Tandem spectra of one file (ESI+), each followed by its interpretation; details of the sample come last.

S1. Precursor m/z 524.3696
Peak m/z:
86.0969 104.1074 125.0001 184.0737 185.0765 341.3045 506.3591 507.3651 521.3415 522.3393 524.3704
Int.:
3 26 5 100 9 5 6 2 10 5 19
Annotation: LPC 18:0, C26H54NO7P, [M+H]+; lysophosphatidylcholine by its class-specific fragments. Elutes at 7.2 min.
Peak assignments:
- 104.1074 C5H14NO+
- 125.0001 C2H6O4P+
- 184.0737 C5H15NO4P+
- 341.3045 C21H41O3+ (C5H14NO4P lost)
- 524.3704 C26H55NO7P+ (precursor)

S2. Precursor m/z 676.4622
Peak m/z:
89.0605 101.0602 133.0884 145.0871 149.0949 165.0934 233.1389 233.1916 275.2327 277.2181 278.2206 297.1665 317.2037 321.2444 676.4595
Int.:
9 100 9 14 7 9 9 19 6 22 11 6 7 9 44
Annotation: Ion C35H66NO11+, likely [M+NH4]+ of C35H62O11; structure open. Class: Benzene and substituted derivatives. (p = 0.97). Elutes at 7.4 min.
Peak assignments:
- 89.0605 C4H9O2+
- 101.0602 C5H9O2+
- 145.0871 C7H13O3+
- 233.1389 C11H21O5+
- 233.1916 C16H25O+
- 277.2181 C18H29O2+
- 321.2444 C20H33O3+
- 676.4595 C35H66NO11+ (precursor)
Ranked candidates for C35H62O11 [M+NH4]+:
- CCC(=O)OCCOCCOCCOCCOCCOCCOCCOCCOCCOc1ccc(C(C)(C)CC(C)(C)C)cc1 (in silico) 0.11
- none of these 0.89

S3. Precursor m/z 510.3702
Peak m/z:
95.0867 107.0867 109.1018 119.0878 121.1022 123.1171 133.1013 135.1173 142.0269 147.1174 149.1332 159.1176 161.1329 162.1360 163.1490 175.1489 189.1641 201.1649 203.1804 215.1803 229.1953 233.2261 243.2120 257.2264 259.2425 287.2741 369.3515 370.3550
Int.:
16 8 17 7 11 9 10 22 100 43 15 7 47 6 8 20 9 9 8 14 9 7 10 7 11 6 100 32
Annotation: [M+H]+ of C29H52NO4P; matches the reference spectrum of CC(C)CCCC(C)C1CCC2C3CC=C4CC(OP(=O)(O)OCCN)CCC4(C)C3CCC12C. Isomers are not excluded. Elutes at 7.9 min.
Peak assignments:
- 95.0867 C7H11+
- 107.0867 C8H11+
- 109.1018 C8H13+
- 121.1022 C9H13+
- 123.1171 C9H15+
- 133.1013 C10H13+
- 135.1173 C10H15+
- 142.0269 C2H9NO4P+
- 147.1174 C11H15+
- 149.1332 C11H17+
- 159.1176 C12H15+
- 161.1329 C12H17+
- 163.1490 C12H19+
- 175.1489 C13H19+
- 189.1641 C14H21+
- 201.1649 C15H21+
- 203.1804 C15H23+
- 215.1803 C16H23+
- 229.1953 C17H25+
- 233.2261 C17H29+
- 243.2120 C18H27+
- 257.2264 C19H29+
- 259.2425 C19H31+
- 287.2741 C21H35+
- 369.3515 C27H45+ from *C1CCC2(C)C(=CCC3C2CCC2(C)C(C(C)CCCC(C)C)CCC32)C1

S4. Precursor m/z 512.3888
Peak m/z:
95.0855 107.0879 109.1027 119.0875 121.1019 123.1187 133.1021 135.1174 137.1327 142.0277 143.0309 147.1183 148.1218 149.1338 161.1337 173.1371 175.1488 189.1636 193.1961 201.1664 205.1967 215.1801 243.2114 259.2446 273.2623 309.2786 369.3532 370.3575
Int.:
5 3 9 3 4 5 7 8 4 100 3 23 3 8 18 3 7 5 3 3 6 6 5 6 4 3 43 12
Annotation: Level 3: related to the [M+H]+ ion of a known compound, CC(C)CCCC(C)C1CCC2C3CC=C4CC(OP(=O)(O)OCCN)CCC4(C)C3CCC12C, with +H2 (+2.0157 Da). So [M+H]+ of C29H54NO4P. Probably two more hydrogens (a reduced form); the site is not known. The formula is firmer than the structure. Elutes at 8.2 min.
Peak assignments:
- 95.0855 C7H11+
- 121.1019 C9H13+
- 133.1021 C10H13+
- 135.1174 C10H15+
- 137.1327 C10H17+
- 142.0277 C2H9NO4P+
- 147.1183 C11H15+
- 149.1338 C11H17+
- 161.1337 C12H17+
- 175.1488 C13H19+
- 189.1636 C14H21+
- 205.1967 C15H25+
- 215.1801 C16H23+
- 243.2114 C18H27+
- 369.3532 C27H45+ (C2H10NO4P lost)

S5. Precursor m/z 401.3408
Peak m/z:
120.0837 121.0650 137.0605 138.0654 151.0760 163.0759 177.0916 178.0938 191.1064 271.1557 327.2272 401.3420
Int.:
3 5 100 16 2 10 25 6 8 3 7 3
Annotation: The ion is C27H45O2+. (p = 0.99). Elutes at 8.2 min.
Peak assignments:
- 121.0650 C8H9O+
- 137.0605 C8H9O2+
- 163.0759 C10H11O2+
- 177.0916 C11H13O2+
- 191.1064 C12H15O2+
- 401.3420 C27H45O2+ (precursor)
Ranked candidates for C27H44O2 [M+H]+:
- CC(=CCCC1(C)CCc2cc(O)cc(C)c2O1)CCCC(C)CCCC(C)C 0.30
- none of these 0.70

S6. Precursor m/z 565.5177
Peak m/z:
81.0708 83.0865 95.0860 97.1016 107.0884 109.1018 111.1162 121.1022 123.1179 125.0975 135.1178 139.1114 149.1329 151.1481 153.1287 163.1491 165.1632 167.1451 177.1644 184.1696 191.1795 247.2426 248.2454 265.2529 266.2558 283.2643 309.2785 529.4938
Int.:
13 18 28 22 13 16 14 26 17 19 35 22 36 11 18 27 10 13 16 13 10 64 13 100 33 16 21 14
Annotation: The ion is C36H69O4+. (p = 1.00). Elutes at 8.4 min.
Peak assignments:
- 81.0708 C6H9+
- 83.0865 C6H11+
- 95.0860 C7H11+
- 97.1016 C7H13+
- 109.1018 C8H13+
- 121.1022 C9H13+
- 123.1179 C9H15+
- 125.0975 C8H13O+
- 135.1178 C10H15+
- 139.1114 C9H15O+
- 149.1329 C11H17+
- 151.1481 C11H19+
- 153.1287 C10H17O+
- 163.1491 C12H19+
- 177.1644 C13H21+
- 191.1795 C14H23+
- 247.2426 C18H31+
- 265.2529 C18H33O+
- 283.2643 C18H35O2+
- 309.2785 C20H37O2+

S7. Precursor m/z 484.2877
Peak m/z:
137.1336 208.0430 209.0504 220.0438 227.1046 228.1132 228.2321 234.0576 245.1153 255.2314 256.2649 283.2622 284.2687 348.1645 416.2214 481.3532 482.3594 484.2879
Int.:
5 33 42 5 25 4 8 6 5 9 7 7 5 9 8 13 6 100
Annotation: No confident match or formula. Elutes at 8.4 min.

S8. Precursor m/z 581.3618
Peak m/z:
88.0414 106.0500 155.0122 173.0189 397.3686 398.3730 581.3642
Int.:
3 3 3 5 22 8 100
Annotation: Unknown. Elutes at 8.5 min.

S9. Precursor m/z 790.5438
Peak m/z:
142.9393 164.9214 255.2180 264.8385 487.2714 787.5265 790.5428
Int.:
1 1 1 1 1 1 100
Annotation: No annotation. Elutes at 9.1 min.

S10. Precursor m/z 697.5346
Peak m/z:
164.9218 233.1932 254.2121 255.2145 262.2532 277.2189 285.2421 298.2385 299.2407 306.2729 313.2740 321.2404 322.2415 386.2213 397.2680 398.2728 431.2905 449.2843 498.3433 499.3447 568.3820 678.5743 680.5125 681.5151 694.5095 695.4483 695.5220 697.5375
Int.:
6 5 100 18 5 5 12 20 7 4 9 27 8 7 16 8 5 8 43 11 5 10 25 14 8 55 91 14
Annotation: Unknown. Elutes at 9.2 min.

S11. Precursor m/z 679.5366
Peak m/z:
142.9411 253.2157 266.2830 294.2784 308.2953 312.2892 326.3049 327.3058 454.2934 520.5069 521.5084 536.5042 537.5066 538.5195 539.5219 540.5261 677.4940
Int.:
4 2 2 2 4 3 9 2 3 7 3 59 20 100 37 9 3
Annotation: Lipid PE-Cer 34:0;O3 (C36H75N2O7P, [M+H]+); chains and positions are not fixed. (p = 0.97). Elutes at 9.3 min.
Peak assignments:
- 326.3049 C20H40NO2+
- 536.5042 C34H66NO3+ (C2H10NO4P lost)
- 538.5195 C34H68NO3+ (C2H8NO4P lost)

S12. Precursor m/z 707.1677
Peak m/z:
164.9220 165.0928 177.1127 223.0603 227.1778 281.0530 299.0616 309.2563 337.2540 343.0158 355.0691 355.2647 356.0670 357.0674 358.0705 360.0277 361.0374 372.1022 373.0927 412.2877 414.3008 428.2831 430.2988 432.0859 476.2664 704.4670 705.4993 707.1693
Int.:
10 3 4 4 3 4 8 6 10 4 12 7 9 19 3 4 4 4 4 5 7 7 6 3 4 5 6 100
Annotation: Not annotated. Elutes at 9.3 min.

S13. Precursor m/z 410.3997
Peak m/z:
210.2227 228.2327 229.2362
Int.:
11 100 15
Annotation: The ion is C26H52NO2+. (p = 0.97). Elutes at 9.5 min.
Peak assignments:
- 210.2227 C14H28N+
- 228.2327 C14H30NO+ (C12H22O lost)

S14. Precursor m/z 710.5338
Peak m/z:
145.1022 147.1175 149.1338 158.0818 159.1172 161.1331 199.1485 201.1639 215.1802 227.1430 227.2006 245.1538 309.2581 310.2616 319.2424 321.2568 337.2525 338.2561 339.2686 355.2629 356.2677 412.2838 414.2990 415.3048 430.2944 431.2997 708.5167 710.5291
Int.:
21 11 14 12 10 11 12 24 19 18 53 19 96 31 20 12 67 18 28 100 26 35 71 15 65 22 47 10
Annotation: Ion C44H72NO6+, likely [M+H]+ of C44H71NO6; structure open. (p = 0.94). Elutes at 9.5 min.
Peak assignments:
- 145.1022 C11H13+
- 147.1175 C11H15+
- 149.1338 C11H17+
- 158.0818 C7H12NO3+
- 159.1172 C12H15+
- 161.1331 C12H17+
- 199.1485 C15H19+
- 201.1639 C15H21+
- 215.1802 C16H23+
- 227.1430 C16H19O+
- 227.2006 C14H27O2+
- 245.1538 C16H21O2+
- 309.2581 C23H33+
- 319.2424 C24H31+
- 337.2525 C24H33O+
- 339.2686 C24H35O+
- 355.2629 C24H35O2+
- 412.2838 C23H40O6+•
- 430.2944 C26H40NO4+
Ranked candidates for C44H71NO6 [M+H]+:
- CCCCCC=CCC=CCCCCCCCC(=O)OC1CCC2(C)C(CCC3C2CC(=O)C2(C)C(C(C)CCC(=O)NCC(=O)O)CCC32)C1 (in silico) 0.21
- none of these 0.79

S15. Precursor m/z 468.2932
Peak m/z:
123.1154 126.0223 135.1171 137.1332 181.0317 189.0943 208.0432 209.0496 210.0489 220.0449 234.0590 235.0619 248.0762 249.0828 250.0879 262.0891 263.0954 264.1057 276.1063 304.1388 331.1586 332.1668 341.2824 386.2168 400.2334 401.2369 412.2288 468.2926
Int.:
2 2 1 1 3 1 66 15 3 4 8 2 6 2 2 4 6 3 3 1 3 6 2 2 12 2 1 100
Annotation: No confident match or formula. Elutes at 9.6 min.

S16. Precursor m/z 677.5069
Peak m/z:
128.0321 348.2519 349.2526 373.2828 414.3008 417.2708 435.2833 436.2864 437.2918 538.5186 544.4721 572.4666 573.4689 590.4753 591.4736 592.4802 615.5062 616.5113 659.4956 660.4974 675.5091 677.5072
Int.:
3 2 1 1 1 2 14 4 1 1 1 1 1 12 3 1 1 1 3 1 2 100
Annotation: Ion C37H70N2NaO7+, likely [M+Na]+ of C37H70N2O7; structure open. Class: Carboxylic acids and derivatives. (p = 0.99). Elutes at 10.0 min.
Peak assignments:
- 128.0321 C3H7NNaO3+
- 348.2519 C19H35NNaO3+
- 373.2828 C21H38N2NaO2+
- 414.3008 C24H41NNaO3+
- 435.2833 C22H40N2NaO5+
- 538.5186 C34H68NO3+ (C3H2NNaO4 lost)
- 590.4753 C34H65NNaO5+ (C3H5NO2 lost)
- 615.5062 C36H68N2NaO4+ (CH2O3 lost)
- 677.5072 C37H70N2NaO7+ (precursor)
Ranked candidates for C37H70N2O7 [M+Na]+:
- CC(C)CCCCCCCCCCCC(=O)OC(CCCCCCCCCCCC(C)C)CC(=O)NCC(=O)NC(CO)C(=O)O 0.48
- NAGlySer 15:0/17:0, CCCCCCCCCCCCCCC(=O)OC(CCCCCCCC)CCCCCCCC(=O)NCC(=O)NC(CO)C(=O)O 0.07
- CCCC(C)CCCCCCCCCC(CC(=O)NCC(=O)NC(CO)C(=O)O)OC(=O)CCCCCCCCCCCC(C)C 0.05
- none of these 0.40

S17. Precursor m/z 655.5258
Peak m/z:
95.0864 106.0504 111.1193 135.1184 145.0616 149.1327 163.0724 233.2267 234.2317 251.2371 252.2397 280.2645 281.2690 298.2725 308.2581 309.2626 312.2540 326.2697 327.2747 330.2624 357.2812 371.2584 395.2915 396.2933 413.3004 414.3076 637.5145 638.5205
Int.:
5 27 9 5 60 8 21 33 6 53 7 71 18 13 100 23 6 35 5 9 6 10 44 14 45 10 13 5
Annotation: Ion C37H71N2O7+, likely [M+H]+ of C37H70N2O7; structure open. (p = 1.00). Elutes at 10.0 min.
Peak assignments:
- 95.0864 C7H11+
- 106.0504 C3H8NO3+
- 145.0616 C5H9N2O3+
- 149.1327 C11H17+
- 163.0724 C5H11N2O4+
- 233.2267 C17H29+
- 251.2371 C17H31O+
- 280.2645 C18H34NO+
- 308.2581 C19H34NO2+
- 312.2540 C18H34NO3+
- 326.2697 C19H36NO3+
- 357.2812 C24H37O2+
- 395.2915 C22H39N2O4+
- 413.3004 C22H41N2O5+
- 637.5145 C37H69N2O6+ (H2O lost)
Ranked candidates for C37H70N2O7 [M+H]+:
- CC(C)CCCCCCCCCCCC(=O)OC(CCCCCCCCCCCC(C)C)CC(=O)NCC(=O)NC(CO)C(=O)O 0.49
- NAGlySer 15:0/17:0, CCCCCCCCCCCCCCC(=O)OC(CCCCCCCC)CCCCCCCC(=O)NCC(=O)NC(CO)C(=O)O 0.05
- none of these 0.46

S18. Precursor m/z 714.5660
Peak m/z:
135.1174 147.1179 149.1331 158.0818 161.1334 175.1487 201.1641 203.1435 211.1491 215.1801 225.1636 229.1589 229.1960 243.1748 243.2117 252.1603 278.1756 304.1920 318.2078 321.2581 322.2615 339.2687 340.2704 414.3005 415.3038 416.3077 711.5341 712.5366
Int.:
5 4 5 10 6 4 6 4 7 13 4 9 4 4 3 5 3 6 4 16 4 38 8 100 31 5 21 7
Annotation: Ion C44H76NO6+, likely [M+H]+ of C44H75NO6; structure open. (p = 0.94). Elutes at 10.3 min.
Peak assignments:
- 135.1174 C10H15+
- 147.1179 C11H15+
- 149.1331 C11H17+
- 158.0818 C7H12NO3+
- 161.1334 C12H17+
- 201.1641 C15H21+
- 203.1435 C14H19O+
- 211.1491 C16H19+
- 215.1801 C16H23+
- 229.1589 C16H21O+
- 229.1960 C17H25+
- 243.1748 C17H23O+
- 252.1603 C14H22NO3+
- 304.1920 C18H26NO3+
- 321.2581 C24H33+
- 339.2687 C24H35O+
- 414.3005 C26H40NO3+
Ranked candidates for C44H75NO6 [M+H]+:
- CCCCCCCCC=CCCCCCCCC(=O)OC1CCC2(C)C(CCC3C2CC(O)C2(C)C(C(C)CCC(=O)NCC(=O)O)CCC32)C1 (in silico) 0.14
- none of these 0.86

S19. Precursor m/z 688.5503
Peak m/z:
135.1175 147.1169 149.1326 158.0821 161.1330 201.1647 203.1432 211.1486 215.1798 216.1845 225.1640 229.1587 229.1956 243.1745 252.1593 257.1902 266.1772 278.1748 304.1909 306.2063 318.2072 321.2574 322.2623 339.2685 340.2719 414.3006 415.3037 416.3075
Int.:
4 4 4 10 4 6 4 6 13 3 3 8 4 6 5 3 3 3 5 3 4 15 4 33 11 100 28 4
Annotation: Ion C42H74NO6+, likely [M+H]+ of C42H73NO6; structure open. (p = 0.96). Elutes at 10.3 min.
Peak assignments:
- 149.1326 C11H17+
- 158.0821 C7H12NO3+
- 161.1330 C12H17+
- 201.1647 C15H21+
- 211.1486 C16H19+
- 215.1798 C16H23+
- 229.1587 C16H21O+
- 243.1745 C17H23O+
- 252.1593 C14H22NO3+
- 304.1909 C18H26NO3+
- 318.2072 C19H28NO3+
- 321.2574 C24H33+
- 339.2685 C24H35O+
- 414.3006 C26H40NO3+
Ranked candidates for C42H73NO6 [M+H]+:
- CCCCCCCCCCCCCCCC(=O)OC1CCC2(C)C(CCC3C2CC(O)C2(C)C(C(C)CCC(=O)NCC(=O)O)CCC32)C1 0.45
- none of these 0.55

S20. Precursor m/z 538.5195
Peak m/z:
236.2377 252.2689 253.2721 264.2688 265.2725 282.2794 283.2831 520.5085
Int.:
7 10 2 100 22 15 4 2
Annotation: Head-group and chain ions give ceramide: Cer 18:1;O2/16:0, C34H67NO3, [M+H]+. Elutes at 10.6 min.
Peak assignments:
- 236.2377 C16H30N+
- 252.2689 C17H34N+
- 264.2688 C18H34N+
- 282.2794 C18H36NO+

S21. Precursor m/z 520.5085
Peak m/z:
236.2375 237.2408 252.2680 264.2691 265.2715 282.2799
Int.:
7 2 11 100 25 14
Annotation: ceramide; Cer 18:1;O2/16:0; C34H67NO3; [M+H-H2O]+. Double-bond positions are not determined. Elutes at 10.6 min.
Peak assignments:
- 236.2375 C16H30N+
- 264.2691 C18H34N+
- 282.2799 C18H36NO+

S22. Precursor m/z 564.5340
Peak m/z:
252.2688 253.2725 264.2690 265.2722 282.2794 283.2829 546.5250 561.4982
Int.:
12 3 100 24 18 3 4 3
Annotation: Fragments are those of a ceramide. Mass fits Cer 18:1;O2/18:1, C36H69NO3, as [M+H]+. Double-bond positions are not determined. Elutes at 10.6 min.
Peak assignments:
- 252.2688 C17H34N+
- 264.2690 C18H34N+
- 282.2794 C18H36NO+

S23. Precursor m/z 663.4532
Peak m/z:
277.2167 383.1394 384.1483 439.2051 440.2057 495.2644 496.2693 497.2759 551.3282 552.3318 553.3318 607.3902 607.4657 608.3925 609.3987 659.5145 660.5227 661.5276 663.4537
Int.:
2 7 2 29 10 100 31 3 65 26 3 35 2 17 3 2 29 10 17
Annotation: Neutral formula C42H63O4P ([M+H]+); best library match Tris(2,4-di-tert-butylphenyl)phosphate, SMILES CC(C)(C)c1ccc(OP(=O)(Oc2ccc(C(C)(C)C)cc2C(C)(C)C)Oc2ccc(C(C)(C)C)cc2C(C)(C)C)c(C(C)(C)C)c1. Elutes at 10.9 min.
Peak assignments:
- 439.2051 C26H32O4P+
- 551.3282 C34H48O4P+ (C8H16 lost)
- 607.3902 C38H56O4P+ (C4H8 lost)
- 663.4537 C42H64O4P+ (precursor)

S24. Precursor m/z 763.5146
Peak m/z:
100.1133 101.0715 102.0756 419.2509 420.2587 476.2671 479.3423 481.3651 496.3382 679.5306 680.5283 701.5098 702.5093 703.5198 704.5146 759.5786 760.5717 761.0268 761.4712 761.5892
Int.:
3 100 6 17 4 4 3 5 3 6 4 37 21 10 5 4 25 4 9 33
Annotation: No annotation. Elutes at 10.9 min.

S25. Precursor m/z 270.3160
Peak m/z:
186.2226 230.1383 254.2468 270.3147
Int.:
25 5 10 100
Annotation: The ion is C18H40N+. (p = 0.96). Elutes at 11.0 min.
Peak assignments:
- 186.2226 C12H28N+ (C6H12 lost)
- 270.3147 C18H40N+ (precursor)

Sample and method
Sample origin: Homo sapiens
Acquired on: maXis
Preparation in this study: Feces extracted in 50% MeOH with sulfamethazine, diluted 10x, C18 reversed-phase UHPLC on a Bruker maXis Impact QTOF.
This injection: material: feces; treatment: with buffer; method: C18 RP-UHPLC, Bruker maXis Impact; extract: 50% methanol; clinical group: HIV infection with opioid and methamphetamine addiction
Project: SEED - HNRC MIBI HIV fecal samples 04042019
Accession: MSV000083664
